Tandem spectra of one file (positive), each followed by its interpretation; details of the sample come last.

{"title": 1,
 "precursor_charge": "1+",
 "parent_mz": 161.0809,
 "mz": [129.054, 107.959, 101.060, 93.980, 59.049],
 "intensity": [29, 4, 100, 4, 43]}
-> C7H13O4+; most likely C7H12O4 as [M+H]+. No structure assigned. (p = 0.98). RT = 4.5 min.
Fragment ions: m/z 59.049 C3H7O+ loss of C4H6O3; m/z 101.060 C5H9O2+ loss of C2H4O2; m/z 129.054 C6H9O3+ loss of CH4O
Chance of each structure for C7H12O4 [M+H]+: Dimethyl glutarate, COC(=O)CCCC(=O)OC: 0.37; Methyl hexanedioate, COC(=O)CCCCC(=O)O: 0.04; dimethyl 2-methylbutanedioate, COC(=O)CC(C)C(=O)OC: 0.03; none of these: 0.56

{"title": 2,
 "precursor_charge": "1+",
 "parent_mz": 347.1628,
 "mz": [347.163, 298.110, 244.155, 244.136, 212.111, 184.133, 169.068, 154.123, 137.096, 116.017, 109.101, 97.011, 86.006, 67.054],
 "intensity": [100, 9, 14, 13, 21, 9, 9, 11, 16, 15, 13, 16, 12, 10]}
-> Ion C15H27N2O5S+; neutral C15H26N2O5S, RDBE 4; structure open. RT = 5.1 min.
Fragment ions: m/z 67.054 C5H7+; m/z 86.006 C3H4NS+; m/z 97.011 C5H5S+; m/z 109.101 C8H13+; m/z 116.017 C4H6NOS+; m/z 137.096 C9H13O+; m/z 154.123 C9H16NO+ loss of C6H11NO4S; m/z 169.068 C9H13OS+ loss of C6H14N2O4; m/z 184.133 C10H18NO2+ loss of C5H9NO3S; m/z 212.111 C11H18NOS+ loss of C4H9NO4; m/z 244.136 C12H22NO2S+ loss of C3H5NO3; m/z 244.155 C12H22NO4+ loss of C3H5NOS; m/z 298.110 C14H20NO4S+ loss of CH7NO; m/z 347.163 precursor

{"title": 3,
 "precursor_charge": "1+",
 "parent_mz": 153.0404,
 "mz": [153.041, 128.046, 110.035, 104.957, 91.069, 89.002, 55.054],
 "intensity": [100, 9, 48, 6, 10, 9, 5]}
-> C5H5N4O2+; most likely C5H4N4O2 as [M+H]+. No structure assigned. (p = 0.97). RT = 1.1 min.
Fragment ions: m/z 110.035 C4H4N3O+ loss of HNCO; m/z 153.041 precursor
Chance of each structure for C5H4N4O2 [M+H]+: Oxypurinol, O=c1nc2[nH][nH]cc-2c(=O)[nH]1: 0.48; none of these: 0.52

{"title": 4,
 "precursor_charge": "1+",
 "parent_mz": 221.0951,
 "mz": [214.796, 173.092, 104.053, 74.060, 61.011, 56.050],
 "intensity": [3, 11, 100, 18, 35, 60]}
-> C8H17N2O3S+; most likely C8H16N2O3S as [M+H]+. No structure assigned. Likely class: Carboxylic acids and derivatives. (p = 1.00). RT = 1.4 min.
Fragment ions: m/z 56.050 C3H6N+ loss of C5H11NO3S; m/z 61.011 C2H5S+ loss of C6H12N2O3; m/z 74.060 C3H8NO+ loss of C5H9NO2S; m/z 104.053 C4H10NS+ loss of C4H7NO3; m/z 173.092 C7H13N2O3+ loss of CH4S
Chance of each structure for C8H16N2O3S [M+H]+: H-Met-Ala-OH, CSCCC(N)C(=O)NC(C)C(=O)O: 0.43; Alanyl-methionine, CSCCC(NC(=O)C(C)N)C(=O)O: 0.21; none of these: 0.36

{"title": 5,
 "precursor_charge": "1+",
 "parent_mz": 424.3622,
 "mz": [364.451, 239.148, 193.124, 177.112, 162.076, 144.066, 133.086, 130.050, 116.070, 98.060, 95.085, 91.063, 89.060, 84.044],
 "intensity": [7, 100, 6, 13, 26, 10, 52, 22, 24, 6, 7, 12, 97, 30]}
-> Ion formula C22H50NO6+; adduct and structure open. Likely class: Organooxygen compounds. (p = 0.98). RT = 8.2 min.
Fragment ions: m/z 95.085 C7H11+; m/z 162.076 C6H12NO4+; m/z 239.148 C10H23O6+ loss of C12H27N

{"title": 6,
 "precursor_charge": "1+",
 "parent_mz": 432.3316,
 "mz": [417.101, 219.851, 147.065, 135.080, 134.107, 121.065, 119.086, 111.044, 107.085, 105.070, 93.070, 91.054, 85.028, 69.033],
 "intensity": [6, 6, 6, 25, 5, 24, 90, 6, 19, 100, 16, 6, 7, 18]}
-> Tentative composition C23H46NO6+. This ion alone may not settle the call. (p = 0.74). RT = 6.5 min.
Fragment ions: m/z 69.033 C4H5O+; m/z 85.028 C4H5O2+; m/z 91.054 C7H7+; m/z 93.070 C7H9+; m/z 105.070 C8H9+; m/z 107.085 C8H11+; m/z 111.044 C6H7O2+; m/z 119.086 C9H11+; m/z 121.065 C8H9O+; m/z 135.080 C9H11O+; m/z 147.065 C6H11O4+

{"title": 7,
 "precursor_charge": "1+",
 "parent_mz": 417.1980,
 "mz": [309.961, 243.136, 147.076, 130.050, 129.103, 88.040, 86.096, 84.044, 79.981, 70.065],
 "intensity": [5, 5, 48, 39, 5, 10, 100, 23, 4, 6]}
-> C17H29N4O8+; most likely C17H28N4O8 as [M+H]+. No structure assigned. (p = 0.96). RT = 3.4 min.
Fragment ions: m/z 70.065 C4H8N+; m/z 84.044 C4H6NO+; m/z 86.096 C5H12N+; m/z 88.040 C3H6NO2+; m/z 129.103 C6H13N2O+; m/z 130.050 C5H8NO3+; m/z 147.076 C5H11N2O3+

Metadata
Organism or sample type: Mus musculus
MS platform: Q Exactive
Extract: 70% methanol
Genotype: wild type
Material: jejunum
Study: BAAT knockout mouse metabolome
Keywords: Mouse, bile acid, BAAT
Accession: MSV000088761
